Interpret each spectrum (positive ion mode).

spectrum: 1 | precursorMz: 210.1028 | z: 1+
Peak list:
86.0975 (rel. 100);
89.0392 (rel. 45) (C7H5+);
114.0907 (rel. 42);
115.0546 (rel. 132) (C9H7+);
117.0561 (rel. 46);
138.1314 (rel. 42);
140.0494 (rel. 94) (C10H6N+);
168.0739 (rel. 47);
169.0767 (rel. 80) (C11H9N2+);
210.1027 (rel. 999) (C13H12N3+ (precursor))
Composition C13H12N3+; not identified further. RT = 7.4 min

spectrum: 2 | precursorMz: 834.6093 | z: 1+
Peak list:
355.2635 (rel. 999) (C24H35O2+);
356.2660 (rel. 210);
373.2741 (rel. 707) (C24H37O3+);
374.2774 (rel. 125);
391.2860 (rel. 25);
426.3216 (rel. 414) (C24H44NO5+);
427.3252 (rel. 75)
Composition C48H84NO10+; not identified further. Likely class: Steroids and steroid derivatives. RT = 8.3 min

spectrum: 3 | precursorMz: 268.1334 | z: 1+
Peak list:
91.0546 (rel. 75) (C7H7+);
93.0706 (rel. 76) (C7H9+);
95.0496 (rel. 30);
103.0544 (rel. 433) (C8H7+);
104.0584 (rel. 40);
105.0452 (rel. 94);
121.0650 (rel. 599) (C8H9O+);
122.0687 (rel. 35);
131.0492 (rel. 999) (C9H7O+);
132.0530 (rel. 78)
Composition C17H18NO2+; not identified further. Likely class: Cinnamic acids and derivatives. RT = 7.3 min

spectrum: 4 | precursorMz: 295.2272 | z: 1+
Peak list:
67.0551 (rel. 480) (C5H7+);
81.0705 (rel. 815) (C6H9+);
91.0545 (rel. 477) (C7H7+);
93.0704 (rel. 422) (C7H9+);
95.0866 (rel. 452) (C7H11+);
99.0807 (rel. 606) (C6H11O+);
121.1020 (rel. 449) (C9H13+);
151.1120 (rel. 675) (C10H15O+);
163.1124 (rel. 493) (C11H15O+);
277.2167 (rel. 999) (C18H29O2+)
Composition C18H31O3+; not identified further. RT = 8.3 min

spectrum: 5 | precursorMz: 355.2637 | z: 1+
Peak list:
91.0547 (rel. 56) (C7H7+);
105.0705 (rel. 104) (C8H9+);
107.0862 (rel. 78) (C8H11+);
119.0861 (rel. 106) (C9H11+);
131.0861 (rel. 54) (C10H11+);
133.1023 (rel. 67) (C10H13+);
145.1018 (rel. 83) (C11H13+);
159.1180 (rel. 54) (C12H15+);
239.1803 (rel. 60) (C18H23+);
355.2642 (rel. 999) (C24H35O2+ (precursor))
Composition C24H35O2+; not identified further. Likely class: Steroids and steroid derivatives. May be an in-source fragment. RT = 8.3 min

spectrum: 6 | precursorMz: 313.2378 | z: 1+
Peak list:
81.0707 (rel. 154) (C6H9+);
93.0705 (rel. 121) (C7H9+);
99.0812 (rel. 291) (C6H11O+);
127.1124 (rel. 155) (C8H15O+);
135.1175 (rel. 142) (C10H15+);
141.1282 (rel. 581);
163.1130 (rel. 168) (C11H15O+);
169.1230 (rel. 419) (C10H17O2+);
277.2166 (rel. 523) (C18H29O2+);
295.2270 (rel. 999) (C18H31O3+)
Level 3: related to FA 18:2;O, with +O (+15.9949 Da). Likely C18H32O4, observed as [M+H]+. Treat the relationship as a lead only. RT = 8.1 min

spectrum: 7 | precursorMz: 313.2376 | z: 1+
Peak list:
81.0697 (rel. 219) (C6H9+);
93.0709 (rel. 164) (C7H9+);
99.0817 (rel. 196) (C6H11O+);
125.0957 (rel. 233) (C8H13O+);
141.1279 (rel. 522) (C9H17O+);
169.1219 (rel. 411);
189.1118 (rel. 366);
277.2173 (rel. 908) (C18H29O2+);
278.2202 (rel. 178);
295.2272 (rel. 999) (C18H31O3+)
Composition C18H33O4+; not identified further. RT = 8.0 min

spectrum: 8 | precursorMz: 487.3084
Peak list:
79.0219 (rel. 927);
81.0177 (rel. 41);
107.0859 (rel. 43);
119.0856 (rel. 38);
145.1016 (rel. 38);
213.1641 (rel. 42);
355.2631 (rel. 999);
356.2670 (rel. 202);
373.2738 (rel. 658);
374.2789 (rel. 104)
No annotation. RT = 8.3 min

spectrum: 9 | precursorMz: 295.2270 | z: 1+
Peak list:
67.0550 (rel. 318) (C5H7+);
79.0546 (rel. 333) (C6H7+);
81.0703 (rel. 391) (C6H9+);
93.0699 (rel. 370) (C7H9+);
95.0857 (rel. 296) (C7H11+);
97.1015 (rel. 316) (C7H13+);
107.0859 (rel. 414) (C8H11+);
109.1023 (rel. 402) (C8H13+);
151.1127 (rel. 352) (C10H15O+);
277.2169 (rel. 999) (C18H29O2+)
Composition C18H31O3+; not identified further. RT = 8.2 min

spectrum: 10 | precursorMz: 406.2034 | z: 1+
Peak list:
92.0501 (rel. 179) (C6H6N+);
94.0658 (rel. 376) (C6H8N+);
119.0610 (rel. 575) (C7H7N2+);
195.0923 (rel. 517) (C13H11N2+);
196.0955 (rel. 46);
212.1191 (rel. 999) (C13H14N3+);
213.1210 (rel. 47);
220.0879 (rel. 54) (C14H10N3+);
313.1490 (rel. 33);
406.2032 (rel. 679) (C26H24N5+ (precursor))
Composition C26H24N5+; not identified further. Likely class: Benzene and substituted derivatives. RT = 8.3 min

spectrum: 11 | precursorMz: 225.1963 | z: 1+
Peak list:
55.0546 (rel. 15) (C4H7+);
61.0403 (rel. 8);
83.0861 (rel. 43) (C6H11+);
100.1126 (rel. 227) (C6H14N+);
101.1159 (rel. 10);
143.1185 (rel. 262) (C7H15N2O+);
144.1215 (rel. 16);
225.1970 (rel. 999) (C13H25N2O+ (precursor))
Composition C13H25N2O+; not identified further. Likely class: Organic carbonic acids and derivatives. RT = 8.0 min

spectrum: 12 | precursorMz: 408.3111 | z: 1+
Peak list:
100.0764 (rel. 70) (C5H10NO+);
105.0709 (rel. 59) (C8H9+);
119.0864 (rel. 69) (C9H11+);
157.1013 (rel. 57) (C12H13+);
159.1177 (rel. 74) (C12H15+);
337.2526 (rel. 308) (C24H33O+);
338.2545 (rel. 60);
354.2791 (rel. 999);
355.2823 (rel. 204);
372.2894 (rel. 134)
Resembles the [M+H]+ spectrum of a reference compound (CC(CCC(=O)OCCN)C1CCC2C3C(O)CC4CC(O)CCC4(C)C3CC(O)C12C, m/z 452.3370); the precursor differs by -C2H4O. Likely C24H41NO4, observed as [M+H]+. The scaffold is a hypothesis. RT = 7.8 min

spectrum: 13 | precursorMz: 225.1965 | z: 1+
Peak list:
55.0548 (rel. 26) (C4H7+);
61.0402 (rel. 21);
83.0861 (rel. 78) (C6H11+ from *C1CCCCC1);
100.1126 (rel. 304) (C6H14N+ from *NC1CCCCC1);
101.1157 (rel. 20);
143.1179 (rel. 190) (C7H15N2O+ from *NC(=O)NC1CCCCC1);
144.1216 (rel. 8);
166.9869 (rel. 12);
167.9942 (rel. 16);
225.1962 (rel. 999) (C13H25N2O+ (precursor))
Dicyclohexylurea, O=C(NC1CCCCC1)NC1CCCCC1; C13H24N2O, [M+H]+. No standard was run. Likely class: Organic carbonic acids and derivatives. RT = 8.1 min.
Possible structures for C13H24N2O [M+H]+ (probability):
  Dicyclohexylurea, O=C(NC1CCCCC1)NC1CCCCC1 0.97
  other 0.03

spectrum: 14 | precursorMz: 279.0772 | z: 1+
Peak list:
177.0589 (rel. 50);
178.0659 (rel. 110) (C13H8N+);
179.0618 (rel. 45) (C12H7N2+);
205.0768 (rel. 999) (C14H9N2+);
206.0805 (rel. 109);
233.0721 (rel. 222) (C15H9N2O+);
251.0822 (rel. 694) (C15H11N2O2+);
252.0862 (rel. 62);
261.0653 (rel. 82);
279.0773 (rel. 346) (C16H11N2O3+ (precursor))
C16H11N2O3+; most likely C16H10N2O3 as [M+H]+. No structure assigned. RT = 7.4 min.
Possible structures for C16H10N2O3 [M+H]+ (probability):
  1-(furan-3-yl)-9H-pyrido[3,4-b]indole-3-carboxylic acid, O=C(O)c1cc2c([nH]c3ccccc32)c(-c2ccoc2)n1 0.16
  Dehydroxymethylflazine, O=C(O)c1cc2c([nH]c3ccccc32)c(-c2ccco2)n1 0.15
  other 0.69

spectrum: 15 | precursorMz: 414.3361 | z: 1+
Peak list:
109.1017 (rel. 23);
130.0655 (rel. 999) (C9H8N+);
131.0690 (rel. 69);
133.1033 (rel. 25);
157.1020 (rel. 45) (C12H13+);
175.1136 (rel. 33);
253.1957 (rel. 20);
414.3360 (rel. 467) (C27H44NO2+ (precursor))
Composition C27H44NO2+; not identified further. RT = 7.7 min

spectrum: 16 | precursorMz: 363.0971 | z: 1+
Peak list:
127.1240 (rel. 122);
242.0850 (rel. 151) (C17H10N2+•);
243.0926 (rel. 377) (C17H11N2+);
258.0791 (rel. 194) (C17H10N2O+•);
259.0888 (rel. 145) (C17H11N2O+);
271.0856 (rel. 114);
317.0924 (rel. 647) (C19H13N2O3+);
345.0877 (rel. 999) (C20H13N2O4+);
346.0898 (rel. 220);
363.0974 (rel. 204) (C20H15N2O5+ (precursor))
C20H15N2O5+; most likely C20H14N2O5 as [M+H]+. No structure assigned. RT = 8.1 min

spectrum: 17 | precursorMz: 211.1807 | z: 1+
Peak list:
69.0702 (rel. 42) (C5H9+);
86.0969 (rel. 999) (C5H12N+);
87.1001 (rel. 32);
112.0762 (rel. 656) (C6H10NO+);
113.0804 (rel. 31);
115.0551 (rel. 48) (C9H7+);
129.1031 (rel. 116) (C6H13N2O+);
169.0769 (rel. 34);
183.0821 (rel. 36);
211.1808 (rel. 590) (C12H23N2O+ (precursor))
Composition C12H23N2O+; not identified further. RT = 7.6 min

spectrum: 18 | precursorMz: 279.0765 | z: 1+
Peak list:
177.0580 (rel. 43);
178.0654 (rel. 104) (C13H8N+);
179.0640 (rel. 39);
205.0763 (rel. 999) (C14H9N2+);
206.0795 (rel. 121);
233.0716 (rel. 206) (C15H9N2O+);
251.0811 (rel. 692);
252.0842 (rel. 90);
261.0674 (rel. 43) (C16H9N2O2+);
279.0759 (rel. 494) (C16H11N2O3+ (precursor))
C16H11N2O3+; most likely C16H10N2O3 as [M+H]+. No structure assigned. RT = 7.4 min.
Possible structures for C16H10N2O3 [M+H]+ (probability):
  1-(furan-3-yl)-9H-pyrido[3,4-b]indole-3-carboxylic acid, O=C(O)c1cc2c([nH]c3ccccc32)c(-c2ccoc2)n1 0.16
  Dehydroxymethylflazine, O=C(O)c1cc2c([nH]c3ccccc32)c(-c2ccco2)n1 0.15
  other 0.69

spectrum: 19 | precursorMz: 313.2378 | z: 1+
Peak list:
81.0701 (rel. 146) (C6H9+);
95.0856 (rel. 227) (C7H11+);
99.0812 (rel. 393) (C6H11O+);
109.1011 (rel. 143) (C8H13+);
127.1126 (rel. 125) (C8H15O+);
141.1276 (rel. 642) (C9H17O+);
163.1124 (rel. 140) (C11H15O+);
169.1228 (rel. 412) (C10H17O2+);
277.2169 (rel. 530) (C18H29O2+);
295.2272 (rel. 999) (C18H31O3+)
Composition C18H33O4+; not identified further. RT = 8.1 min

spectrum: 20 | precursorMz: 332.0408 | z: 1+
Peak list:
95.0500 (rel. 48);
96.0585 (rel. 42);
105.0340 (rel. 999) (C7H5O+);
106.0379 (rel. 57);
147.0447 (rel. 394) (C9H7O2+);
253.1202 (rel. 38);
272.0204 (rel. 487);
273.0231 (rel. 40);
290.0310 (rel. 250) (C13H8NO7+);
314.0309 (rel. 32)
The ion is best explained as C15H10NO8+. RT = 7.8 min

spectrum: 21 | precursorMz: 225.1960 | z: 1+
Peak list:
55.0543 (rel. 54) (C4H7+);
61.0393 (rel. 46);
83.0857 (rel. 127) (C6H11+ from *C1CCCCC1);
100.1129 (rel. 458) (C6H14N+ from *NC1CCCCC1);
101.1171 (rel. 40);
143.1177 (rel. 187) (C7H15N2O+ from *NC(=O)NC1CCCCC1);
225.1961 (rel. 999) (C13H25N2O+ (precursor))
Dicyclohexylurea, O=C(NC1CCCCC1)NC1CCCCC1; C13H24N2O, [M+H]+. No standard was run. Likely class: Organic carbonic acids and derivatives. RT = 8.1 min.
Possible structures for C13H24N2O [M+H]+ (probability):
  Dicyclohexylurea, O=C(NC1CCCCC1)NC1CCCCC1 0.99
  other 0.01

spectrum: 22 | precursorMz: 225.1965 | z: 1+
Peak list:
55.0547 (rel. 24) (C4H7+);
61.0399 (rel. 12);
83.0861 (rel. 55) (C6H11+);
100.1125 (rel. 320) (C6H14N+);
101.1154 (rel. 13);
143.1183 (rel. 235) (C7H15N2O+);
144.1212 (rel. 10);
225.1965 (rel. 999) (C13H25N2O+ (precursor))
Composition C13H25N2O+; not identified further. Likely class: Organic carbonic acids and derivatives. RT = 8.0 min

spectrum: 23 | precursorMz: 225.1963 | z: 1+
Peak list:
55.0551 (rel. 55) (C4H7+);
61.0404 (rel. 37);
83.0859 (rel. 80) (C6H11+ from *C1CCCCC1);
98.0963 (rel. 14) (C6H12N+ from *NC1CCCCC1);
100.1127 (rel. 351) (C6H14N+ from *NC1CCCCC1);
101.1138 (rel. 13);
143.1188 (rel. 152) (C7H15N2O+ from *NC(=O)NC1CCCCC1);
225.1963 (rel. 999) (C13H25N2O+ (precursor))
Dicyclohexylurea, O=C(NC1CCCCC1)NC1CCCCC1; C13H24N2O, [M+H]+. No standard was run. Likely class: Organic carbonic acids and derivatives. RT = 8.1 min.
Possible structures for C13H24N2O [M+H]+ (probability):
  Dicyclohexylurea, O=C(NC1CCCCC1)NC1CCCCC1 0.99
  other 0.01

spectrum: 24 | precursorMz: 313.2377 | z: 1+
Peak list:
93.0712 (rel. 172) (C7H9+);
99.0810 (rel. 443) (C6H11O+);
109.1018 (rel. 209) (C8H13+);
127.1128 (rel. 230) (C8H15O+);
135.1177 (rel. 170) (C10H15+);
141.1284 (rel. 679);
163.1128 (rel. 162) (C11H15O+);
169.1237 (rel. 461) (C10H17O2+);
277.2171 (rel. 726) (C18H29O2+);
295.2274 (rel. 999) (C18H31O3+)
Level 3: related to FA 18:2;O, with +O (+15.9949 Da). So [M+H]+ of C18H32O4. The scaffold is a hypothesis. RT = 8.1 min

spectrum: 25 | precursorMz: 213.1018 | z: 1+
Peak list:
77.0394 (rel. 43) (C6H5+);
92.0508 (rel. 40) (C6H6N+);
93.0578 (rel. 36);
94.0657 (rel. 999) (C6H8N+);
95.0496 (rel. 105);
95.0688 (rel. 39);
105.0453 (rel. 211);
120.0448 (rel. 31) (C7H6NO+);
213.1027 (rel. 74) (C13H13N2O+ (precursor))
Level 3: C13H12N2O | [M+H]+ | 1,3-Diphenylurea or isomer | O=C(Nc1ccccc1)Nc1ccccc1. (Benzene and substituted derivatives). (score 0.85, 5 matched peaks). RT = 7.8 min

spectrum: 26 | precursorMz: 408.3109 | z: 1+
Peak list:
93.0702 (rel. 84) (C7H9+);
107.0853 (rel. 83) (C8H11+);
131.0869 (rel. 108) (C10H11+);
145.1006 (rel. 106);
185.1331 (rel. 96) (C14H17+);
209.1326 (rel. 150) (C16H17+);
337.2543 (rel. 269) (C24H33O+);
354.2787 (rel. 999);
355.2817 (rel. 87);
372.2899 (rel. 113) (C24H38NO2+)
C24H42NO4+; most likely C24H41NO4 as [M+H]+. No structure assigned. Likely class: Steroids and steroid derivatives. RT = 7.8 min.
Possible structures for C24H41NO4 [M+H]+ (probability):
  CC(CCC(N)=O)C1CCC2C3C(O)CC4CC(O)CCC4(C)C3CC(O)C12C 0.19
  CC(CCC(N)=O)C1CCC2C3C(O)C(O)C4CC(O)CCC4(C)C3CCC12C (in silico) 0.03
  other 0.78

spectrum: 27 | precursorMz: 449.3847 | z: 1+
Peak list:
100.1125 (rel. 109) (C6H14N+);
143.1184 (rel. 73) (C7H15N2O+);
225.1967 (rel. 999) (C13H25N2O+);
226.1998 (rel. 188)
Composition C26H49N4O2+; not identified further. Likely class: Organic carbonic acids and derivatives. RT = 8.0 min

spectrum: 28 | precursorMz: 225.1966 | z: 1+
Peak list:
55.0549 (rel. 43) (C4H7+);
61.0405 (rel. 36);
83.0858 (rel. 71) (C6H11+ from *C1CCCCC1);
100.1124 (rel. 296) (C6H14N+ from *NC1CCCCC1);
101.1153 (rel. 15);
143.1182 (rel. 233) (C7H15N2O+ from *NC(=O)NC1CCCCC1);
144.1219 (rel. 13);
166.9852 (rel. 27);
167.9933 (rel. 31);
225.1964 (rel. 999) (C13H25N2O+ (precursor))
Dicyclohexylurea, O=C(NC1CCCCC1)NC1CCCCC1; C13H24N2O, [M+H]+. No standard was run. Likely class: Organic carbonic acids and derivatives. RT = 8.0 min.
Possible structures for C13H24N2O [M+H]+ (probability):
  Dicyclohexylurea, O=C(NC1CCCCC1)NC1CCCCC1 0.96
  other 0.04

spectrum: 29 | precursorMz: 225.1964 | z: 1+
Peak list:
55.0548 (rel. 22) (C4H7+);
61.0398 (rel. 9);
83.0863 (rel. 42) (C6H11+);
100.1126 (rel. 275) (C6H14N+);
101.1158 (rel. 12);
143.1182 (rel. 266) (C7H15N2O+);
144.1215 (rel. 15);
225.1965 (rel. 999) (C13H25N2O+ (precursor))
Composition C13H25N2O+; not identified further. Likely class: Organic carbonic acids and derivatives. RT = 8.0 min

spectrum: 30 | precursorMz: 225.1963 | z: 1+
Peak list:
55.0549 (rel. 24) (C4H7+);
61.0406 (rel. 21);
83.0861 (rel. 69) (C6H11+ from *C1CCCCC1);
100.1126 (rel. 344) (C6H14N+ from *NC1CCCCC1);
101.1156 (rel. 14);
109.0109 (rel. 11);
143.1186 (rel. 230) (C7H15N2O+ from *NC(=O)NC1CCCCC1);
166.9861 (rel. 33);
167.9936 (rel. 35);
225.1967 (rel. 999) (C13H25N2O+ (precursor))
Dicyclohexylurea, O=C(NC1CCCCC1)NC1CCCCC1; C13H24N2O, [M+H]+. No standard was run. Likely class: Organic carbonic acids and derivatives. RT = 8.0 min.
Possible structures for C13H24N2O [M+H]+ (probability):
  Dicyclohexylurea, O=C(NC1CCCCC1)NC1CCCCC1 0.96
  other 0.04

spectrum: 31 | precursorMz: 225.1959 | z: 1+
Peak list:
55.0555 (rel. 20);
61.0405 (rel. 19);
83.0864 (rel. 51) (C6H11+ from *C1CCCCC1);
100.1127 (rel. 283) (C6H14N+ from *NC1CCCCC1);
101.1154 (rel. 16);
143.1184 (rel. 194) (C7H15N2O+ from *NC(=O)NC1CCCCC1);
144.1241 (rel. 6);
225.1962 (rel. 999) (C13H25N2O+ (precursor))
Dicyclohexylurea, O=C(NC1CCCCC1)NC1CCCCC1; C13H24N2O, [M+H]+. No standard was run. Likely class: Organic carbonic acids and derivatives. RT = 8.0 min.
Possible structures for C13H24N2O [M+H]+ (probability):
  Dicyclohexylurea, O=C(NC1CCCCC1)NC1CCCCC1 0.98
  other 0.02

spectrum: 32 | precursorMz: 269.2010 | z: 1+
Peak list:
93.0584 (rel. 31);
107.0610 (rel. 101) (C6H7N2+);
166.0646 (rel. 20);
167.0734 (rel. 22);
183.0921 (rel. 58) (C12H11N2+);
184.0997 (rel. 999) (C12H12N2+•);
185.1064 (rel. 239)
6PPD, CC(C)CC(C)Nc1ccc(Nc2ccccc2)cc1; C18H24N2, [M+H]+. No standard was run. Likely class: Organonitrogen compounds. RT = 7.8 min.
Possible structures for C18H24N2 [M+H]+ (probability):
  6PPD, CC(C)CC(C)Nc1ccc(Nc2ccccc2)cc1 0.96
  other 0.04

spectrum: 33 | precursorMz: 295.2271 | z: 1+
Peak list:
79.0553 (rel. 268) (C6H7+);
81.0704 (rel. 357) (C6H9+);
93.0709 (rel. 365) (C7H9+);
97.1021 (rel. 286) (C7H13+);
109.1014 (rel. 361) (C8H13+);
125.0970 (rel. 297) (C8H13O+);
137.0970 (rel. 272) (C9H13O+);
140.0629 (rel. 335);
277.2169 (rel. 999) (C18H29O2+);
282.0538 (rel. 493)
Composition C18H31O3+; not identified further. RT = 8.2 min

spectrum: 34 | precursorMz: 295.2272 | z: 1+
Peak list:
81.0707 (rel. 284) (C6H9+);
91.0551 (rel. 235) (C7H7+);
93.0707 (rel. 266) (C7H9+);
95.0858 (rel. 233) (C7H11+);
107.0865 (rel. 288) (C8H11+);
109.1016 (rel. 411) (C8H13+);
125.0974 (rel. 250) (C8H13O+);
140.0623 (rel. 235);
277.2169 (rel. 999) (C18H29O2+);
282.0529 (rel. 857)
Composition C18H31O3+; not identified further. RT = 8.2 min

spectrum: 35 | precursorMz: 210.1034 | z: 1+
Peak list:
115.0546 (rel. 174) (C9H7+);
116.0491 (rel. 26) (C8H6N+);
117.0574 (rel. 41);
140.0505 (rel. 46) (C10H6N+);
141.0568 (rel. 38);
143.0616 (rel. 29) (C9H7N2+);
168.0693 (rel. 36) (C11H8N2+•);
169.0775 (rel. 47) (C11H9N2+);
183.1506 (rel. 26);
210.1034 (rel. 999) (C13H12N3+ (precursor))
C13H12N3+; most likely C13H11N3 as [M+H]+. No structure assigned. RT = 7.5 min

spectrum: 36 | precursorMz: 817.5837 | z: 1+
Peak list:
245.1541 (rel. 30);
337.2534 (rel. 49) (C24H33O+);
355.2640 (rel. 999) (C24H35O2+);
356.2672 (rel. 272);
357.2700 (rel. 35);
373.2744 (rel. 486) (C24H37O3+);
374.2777 (rel. 119);
391.2848 (rel. 33);
817.5837 (rel. 82) (C48H81O10+ (precursor))
Composition C48H81O10+; not identified further. Likely class: Steroids and steroid derivatives. RT = 8.3 min.
Possible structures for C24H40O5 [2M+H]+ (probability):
  cholic acid, CC(CCC(=O)O)C1CCC2C3C(O)CC4CC(O)CCC4(C)C3CC(O)C12C 0.30
  other 0.70

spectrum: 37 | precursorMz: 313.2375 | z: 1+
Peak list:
79.0552 (rel. 219) (C6H7+);
81.0705 (rel. 308) (C6H9+);
93.0708 (rel. 185) (C7H9+);
99.0809 (rel. 335) (C6H11O+);
109.1026 (rel. 247) (C8H13+);
141.1278 (rel. 902) (C9H17O+);
151.1126 (rel. 157) (C10H15O+);
169.1229 (rel. 453) (C10H17O2+);
277.2173 (rel. 608) (C18H29O2+);
295.2275 (rel. 999) (C18H31O3+)
Composition C18H33O4+; not identified further. RT = 8.1 min

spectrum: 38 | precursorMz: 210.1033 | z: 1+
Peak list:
115.0549 (rel. 113) (C9H7+);
116.0521 (rel. 19);
140.0511 (rel. 25);
141.0584 (rel. 13) (C10H7N+•);
142.0652 (rel. 21) (C10H8N+);
143.0609 (rel. 37) (C9H7N2+);
168.0668 (rel. 14);
169.0761 (rel. 40) (C11H9N2+);
193.0774 (rel. 21) (C13H9N2+);
210.1029 (rel. 999) (C13H12N3+ (precursor))
Composition C13H12N3+; not identified further. RT = 7.5 min

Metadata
Acquired on: ESI-qQTOF Impact II
Study design: Streptomyces sp. BRA-346 produces epoxyketone peptide proteasome inhibitors at low yield. The epn/tmc gene cluster was cloned into the host Streptomyces coelicolor M1146, and extracts of the wild type, the recombinant and the host were compared by LC-MS/MS molecular networking.
Preparation in this study: Ethyl acetate extraction of 100 ml cultures, resuspended in DMSO; UPLC BEH C18 with water/acetonitrile gradient, Bruker Impact II qTOF, positive mode, data-dependent MS/MS.
Medium: A1 medium
Extract: ethyl acetate crude extract
Run type: medium control
Method: positive mode LC-MS/MS
Data set: Streptomyces sp. BRA-346 HeterologousExpression
Accession: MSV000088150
